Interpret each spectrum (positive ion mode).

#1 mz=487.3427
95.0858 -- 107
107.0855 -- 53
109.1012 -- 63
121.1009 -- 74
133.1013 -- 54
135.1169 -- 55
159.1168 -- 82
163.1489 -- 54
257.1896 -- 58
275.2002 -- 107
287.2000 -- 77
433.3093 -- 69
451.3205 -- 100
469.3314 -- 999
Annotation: Composition C30H47O5+; not identified further. Observed at 4.8 min.
Peaks:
95.0858 C7H11+
107.0855 C8H11+
109.1012 C8H13+
133.1013 C10H13+
135.1169 C10H15+
159.1168 C12H15+
163.1489 C12H19+
257.1896 C18H25O+
275.2002 C18H27O2+
287.2000 C19H27O2+
433.3093 C30H41O2+ loss of 3 H2O
451.3205 C30H43O3+ loss of 2 H2O
469.3314 C30H45O4+ loss of H2O

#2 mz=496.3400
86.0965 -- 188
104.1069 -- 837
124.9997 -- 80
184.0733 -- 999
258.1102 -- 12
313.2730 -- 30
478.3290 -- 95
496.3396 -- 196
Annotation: LPC 16:0, C24H50NO7P, [M+H]+; lysophosphatidylcholine by its class-specific fragments. Observed at 5.1 min.
Peaks:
86.0965 C5H12N+
104.1069 C5H14NO+
124.9997 C2H6O4P+
184.0733 C5H15NO4P+
478.3290 C24H49NO6P+ loss of H2O
496.3396 C24H51NO7P+ (precursor)

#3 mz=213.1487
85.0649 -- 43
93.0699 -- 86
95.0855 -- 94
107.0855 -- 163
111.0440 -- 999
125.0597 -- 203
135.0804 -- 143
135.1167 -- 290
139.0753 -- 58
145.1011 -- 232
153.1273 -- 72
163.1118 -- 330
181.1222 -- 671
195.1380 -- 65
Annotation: Ion C12H21O3+, likely [M+H]+ of C12H20O3; structure open. Observed at 4.9 min.
Chance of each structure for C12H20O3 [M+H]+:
6% 3-hexylidene-4-methoxy-5-methyloxolan-2-one, CCCCCC=C1C(=O)OC(C)C1OC
4% 3-hexan-2-yl-4-(methoxymethyl)-2H-furan-5-one, CCCCC(C)C1=C(COC)C(=O)OC1
4% 5-methoxy-3,4-dimethyl-5-pentylfuran-2-one, CCCCCC1(OC)OC(=O)C(C)=C1C
86% something else
Peaks:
85.0649 C5H9O+ loss of C7H12O2
93.0699 C7H9+ loss of C5H12O3
95.0855 C7H11+ loss of C5H10O3
107.0855 C8H11+ loss of C4H10O3
111.0440 C6H7O2+ loss of C6H14O
125.0597 C7H9O2+ loss of C5H12O
135.0804 C9H11O+ loss of C3H10O2
135.1167 C10H15+ loss of C2H6O3
139.0753 C8H11O2+ loss of C4H10O
145.1011 C11H13+ loss of CH8O3
153.1273 C10H17O+ loss of C2H4O2
163.1118 C11H15O+ loss of CH6O2
181.1222 C11H17O2+ loss of CH4O
195.1380 C12H19O2+ loss of H2O

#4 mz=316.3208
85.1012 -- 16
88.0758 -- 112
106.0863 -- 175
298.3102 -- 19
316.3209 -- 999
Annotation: Composition C19H42NO2+; not identified further. Observed at 5.1 min.
Peaks:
85.1012 C6H13+
298.3102 C19H40NO+ loss of H2O
316.3209 C19H42NO2+ (precursor)

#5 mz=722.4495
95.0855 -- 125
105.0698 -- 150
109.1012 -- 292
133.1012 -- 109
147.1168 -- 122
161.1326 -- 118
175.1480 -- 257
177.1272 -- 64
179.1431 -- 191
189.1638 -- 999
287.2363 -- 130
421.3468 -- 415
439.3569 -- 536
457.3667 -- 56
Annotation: Ion C39H64NO11+, likely [M+NH4]+ of C39H60O11; structure open. Observed at 4.9 min.
Peaks:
95.0855 C7H11+
105.0698 C8H9+
109.1012 C8H13+
133.1012 C10H13+
147.1168 C11H15+
161.1326 C12H17+
175.1480 C13H19+
177.1272 C12H17O+
179.1431 C12H19O+
189.1638 C14H21+
287.2363 C20H31O+
421.3468 C30H45O+
439.3569 C30H47O2+
457.3667 C30H49O3+

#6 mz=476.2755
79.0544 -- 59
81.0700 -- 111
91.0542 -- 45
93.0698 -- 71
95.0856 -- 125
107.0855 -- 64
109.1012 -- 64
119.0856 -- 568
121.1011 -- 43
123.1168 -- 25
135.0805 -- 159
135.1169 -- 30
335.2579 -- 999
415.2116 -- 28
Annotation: lysophosphatidylethanolamine; LPE 18:3; C23H42NO7P; [M+H]+. Observed at 4.8 min.
Peaks:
79.0544 C6H7+
81.0700 C6H9+
91.0542 C7H7+
93.0698 C7H9+
95.0856 C7H11+
107.0855 C8H11+
109.1012 C8H13+
119.0856 C9H11+
135.0805 C9H11O+
335.2579 C21H35O3+ loss of C2H8NO4P

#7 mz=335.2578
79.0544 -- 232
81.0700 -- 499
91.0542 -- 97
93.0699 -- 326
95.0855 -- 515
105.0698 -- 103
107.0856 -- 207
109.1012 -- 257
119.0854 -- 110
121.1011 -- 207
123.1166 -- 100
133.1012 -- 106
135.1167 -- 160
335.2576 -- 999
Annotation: Composition C21H35O3+; not identified further. Observed at 5.0 min.
Peaks:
79.0544 C6H7+
81.0700 C6H9+
91.0542 C7H7+
93.0699 C7H9+
95.0855 C7H11+
105.0698 C8H9+
107.0856 C8H11+
109.1012 C8H13+
119.0854 C9H11+
123.1166 C9H15+
133.1012 C10H13+
135.1167 C10H15+
335.2576 C21H35O3+ (precursor)

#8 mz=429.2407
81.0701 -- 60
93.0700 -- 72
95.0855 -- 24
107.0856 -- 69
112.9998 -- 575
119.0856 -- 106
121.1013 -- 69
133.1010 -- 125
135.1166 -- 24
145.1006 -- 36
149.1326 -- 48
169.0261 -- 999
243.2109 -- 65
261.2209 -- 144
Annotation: Composition C22H38O6P+; not identified further. This ion alone may not settle the call. Observed at 5.0 min.
Peaks:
81.0701 C6H9+
93.0700 C7H9+
107.0856 C8H11+
112.9998 CH6O4P+
119.0856 C9H11+
133.1010 C10H13+
149.1326 C11H17+
169.0261 C4H10O5P+
243.2109 C18H27+ loss of C4H11O6P
261.2209 C18H29O+ loss of C4H9O5P

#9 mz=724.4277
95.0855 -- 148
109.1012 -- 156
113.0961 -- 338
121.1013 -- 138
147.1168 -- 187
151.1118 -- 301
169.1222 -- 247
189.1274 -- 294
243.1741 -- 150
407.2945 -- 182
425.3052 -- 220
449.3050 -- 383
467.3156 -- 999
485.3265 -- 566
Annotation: Ion C38H62NO12+, likely [M+NH4]+ of C38H58O12; structure open. Likely class: Steroids and steroid derivatives. Observed at 4.6 min.
Peaks:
95.0855 C7H11+
109.1012 C8H13+
113.0961 C7H13O+
147.1168 C11H15+
151.1118 C10H15O+
169.1222 C10H17O2+
189.1274 C13H17O+
243.1741 C17H23O+
407.2945 C28H39O2+
425.3052 C28H41O3+
467.3156 C30H43O4+
485.3265 C30H45O5+

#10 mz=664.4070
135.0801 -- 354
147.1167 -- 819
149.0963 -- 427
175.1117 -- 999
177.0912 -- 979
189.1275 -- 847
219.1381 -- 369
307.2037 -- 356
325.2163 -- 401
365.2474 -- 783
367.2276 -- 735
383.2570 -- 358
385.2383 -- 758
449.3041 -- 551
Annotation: Ion C36H58NO10+, likely [M+NH4]+ of C36H54O10; structure open. Likely class: Steroids and steroid derivatives. Observed at 4.6 min.
Peaks:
135.0801 C9H11O+
147.1167 C11H15+
149.0963 C10H13O+
175.1117 C12H15O+
177.0912 C11H13O2+
189.1275 C13H17O+
219.1381 C14H19O2+
325.2163 C22H29O2+
365.2474 C25H33O2+
367.2276 C24H31O3+
383.2570 C25H35O3+
385.2383 C24H33O4+

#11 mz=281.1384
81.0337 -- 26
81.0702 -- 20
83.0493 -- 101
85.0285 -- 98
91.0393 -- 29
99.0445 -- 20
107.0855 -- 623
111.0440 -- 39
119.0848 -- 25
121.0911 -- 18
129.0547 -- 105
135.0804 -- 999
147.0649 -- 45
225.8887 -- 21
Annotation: Composition C15H21O5+; not identified further. Observed at 4.8 min.
Chance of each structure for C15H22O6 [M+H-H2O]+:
9% Cc1ccc(C2OC(CO)C(O)C(C(O)CO)O2)cc1C
5% Cc1ccc(C2OCC(O)C(C(O)C(O)CO)O2)c(C)c1
86% something else
Peaks:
83.0493 C5H7O+ loss of C10H14O4
85.0285 C4H5O2+ loss of C11H16O3
107.0855 C8H11+ loss of C7H10O5
129.0547 C6H9O3+ loss of C9H12O2
135.0804 C9H11O+ loss of C6H10O4
147.0649 C6H11O4+ loss of C9H10O

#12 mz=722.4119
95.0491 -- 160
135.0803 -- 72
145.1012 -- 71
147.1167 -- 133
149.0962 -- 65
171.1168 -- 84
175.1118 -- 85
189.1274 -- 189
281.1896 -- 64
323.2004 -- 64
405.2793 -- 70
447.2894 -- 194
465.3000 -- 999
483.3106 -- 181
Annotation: Ion C38H60NO12+, likely [M+NH4]+ of C38H56O12; structure open. Likely class: Steroids and steroid derivatives. Observed at 4.6 min.
Chance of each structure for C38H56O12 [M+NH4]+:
14% CC(=O)OC(C)(C)C=CC(=O)C(C)C1C(O)CC2(C)C3CC=C4C(CC(OC5OC(CO)C(O)C(O)C5O)C(=O)C4(C)C)C3(C)C(=O)CC12C (in silico)
4% CC(=O)OC(C)(C)C=CC(=O)C(C)(O)C1C(O)CC2(C)C3CC=C4C(C=C(OC5OC(CO)C(O)C(O)C5O)C(=O)C4(C)C)C3(C)CCC12C
82% something else
Peaks:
95.0491 C6H7O+
135.0803 C9H11O+
145.1012 C11H13+
147.1167 C11H15+
149.0962 C10H13O+
171.1168 C13H15+
175.1118 C12H15O+
189.1274 C13H17O+
281.1896 C20H25O+
323.2004 C22H27O2+
405.2793 C28H37O2+
465.3000 C30H41O4+
483.3106 C30H43O5+

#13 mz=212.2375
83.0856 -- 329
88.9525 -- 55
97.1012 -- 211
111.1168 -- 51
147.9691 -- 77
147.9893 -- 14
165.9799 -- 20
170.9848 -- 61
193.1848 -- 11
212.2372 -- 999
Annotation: Composition C14H30N+; not identified further. Observed at 4.8 min.
Peaks:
83.0856 C6H11+ loss of C8H19N
97.1012 C7H13+ loss of C7H17N
111.1168 C8H15+ loss of C6H15N
212.2372 C14H30N+ (precursor)

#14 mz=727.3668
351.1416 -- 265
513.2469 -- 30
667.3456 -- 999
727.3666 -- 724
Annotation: Composition C38H56NaO12+; not identified further. Observed at 4.6 min.
Chance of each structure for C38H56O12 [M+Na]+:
13% CC(=O)OC1CC23CC24CCC(OC2OC(CO)C(O)C(O)C2O)C(C)(C)C4CC=C3C2(C)CC3(O)OC(C(=O)C4OC4(C)C)C(C)C3C12C
87% something else
Peaks:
351.1416 C16H24NaO7+
667.3456 C36H52NaO10+ loss of C2H4O2
727.3666 C38H56NaO12+ (precursor)

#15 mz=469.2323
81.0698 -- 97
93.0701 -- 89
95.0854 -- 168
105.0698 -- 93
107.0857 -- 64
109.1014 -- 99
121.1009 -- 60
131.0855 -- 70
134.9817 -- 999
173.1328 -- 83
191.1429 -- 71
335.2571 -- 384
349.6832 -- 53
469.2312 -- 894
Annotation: Ion C22H39NaO7P+, likely [M+Na]+ of C22H39O7P; structure open. Observed at 5.0 min.
Peaks:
81.0698 C6H9+
93.0701 C7H9+
95.0854 C7H11+
105.0698 C8H9+
107.0857 C8H11+
109.1014 C8H13+
131.0855 C10H11+
134.9817 CH5NaO4P+
173.1328 C13H17+
191.1429 C13H19O+
469.2312 C22H39NaO7P+ (precursor)

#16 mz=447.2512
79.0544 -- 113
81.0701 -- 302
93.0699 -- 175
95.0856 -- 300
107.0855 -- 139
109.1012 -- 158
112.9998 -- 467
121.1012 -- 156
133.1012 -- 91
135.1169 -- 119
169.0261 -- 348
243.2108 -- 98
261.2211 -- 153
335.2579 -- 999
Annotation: Ion C22H40O7P+, likely [M+H]+ of C22H39O7P; structure open. Observed at 5.0 min.
Chance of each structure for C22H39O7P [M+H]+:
11% CCC=CCC=CCC=CCCCCCCCC(=O)OCC(O)COP(=O)(O)OC (in silico)
4% CCC=CCC=CCC=CCCCCCCCC(=O)OC(CO)COP(=O)(O)OC (in silico)
85% something else
Peaks:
79.0544 C6H7+
81.0701 C6H9+
93.0699 C7H9+
95.0856 C7H11+
107.0855 C8H11+
109.1012 C8H13+
112.9998 CH6O4P+
133.1012 C10H13+
135.1169 C10H15+
169.0261 C4H10O5P+
243.2108 C18H27+
261.2211 C18H29O+ loss of C4H11O6P
335.2579 C21H35O3+ loss of CH5O4P

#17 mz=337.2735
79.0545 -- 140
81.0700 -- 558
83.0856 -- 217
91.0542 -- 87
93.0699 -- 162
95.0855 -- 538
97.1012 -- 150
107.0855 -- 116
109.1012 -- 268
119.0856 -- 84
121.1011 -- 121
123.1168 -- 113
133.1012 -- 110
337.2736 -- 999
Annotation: Composition C21H37O3+; not identified further. Observed at 5.1 min.
Peaks:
79.0545 C6H7+
81.0700 C6H9+
83.0856 C6H11+
91.0542 C7H7+
93.0699 C7H9+
95.0855 C7H11+
97.1012 C7H13+
107.0855 C8H11+
109.1012 C8H13+
119.0856 C9H11+
123.1168 C9H15+
133.1012 C10H13+
337.2736 C21H37O3+ (precursor)

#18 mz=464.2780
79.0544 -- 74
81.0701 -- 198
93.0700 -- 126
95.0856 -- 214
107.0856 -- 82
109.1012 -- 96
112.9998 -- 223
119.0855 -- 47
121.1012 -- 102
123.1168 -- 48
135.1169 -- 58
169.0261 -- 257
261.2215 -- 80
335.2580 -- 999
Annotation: Composition C22H43NO7P+; not identified further. Likely class: Glycerophospholipids. Observed at 5.0 min.
Peaks:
79.0544 C6H7+
81.0701 C6H9+
93.0700 C7H9+
95.0856 C7H11+
107.0856 C8H11+
109.1012 C8H13+
112.9998 CH6O4P+
119.0855 C9H11+
123.1168 C9H15+
135.1169 C10H15+
169.0261 C4H10O5P+
261.2215 C18H29O+
335.2580 C21H35O3+ loss of CH8NO4P

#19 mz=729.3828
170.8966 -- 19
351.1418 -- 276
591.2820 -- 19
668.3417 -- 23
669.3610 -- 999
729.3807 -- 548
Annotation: Composition C38H58NaO12+; not identified further. Observed at 4.6 min.
Peaks:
351.1418 C16H24NaO7+
669.3610 C36H54NaO10+ loss of C2H4O2
729.3807 C38H58NaO12+ (precursor)

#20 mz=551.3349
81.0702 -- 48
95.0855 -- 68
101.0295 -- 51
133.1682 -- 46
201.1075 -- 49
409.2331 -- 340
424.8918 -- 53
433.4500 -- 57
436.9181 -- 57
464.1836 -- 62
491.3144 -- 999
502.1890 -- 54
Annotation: Ion C32H48NaO6+, likely [M+Na]+ of C32H48O6; structure open. Observed at 5.1 min.
Peaks:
81.0702 C6H9+
95.0855 C7H11+
409.2331 C24H34NaO4+ loss of C8H14O2

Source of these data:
Organism or sample type: Cucumis melo
Mass spectrometer: Q Exactive
Treatment: Bacillus velezensis FZB42
Time: 5 days
Material: root, start section
Data set: bacterized roots
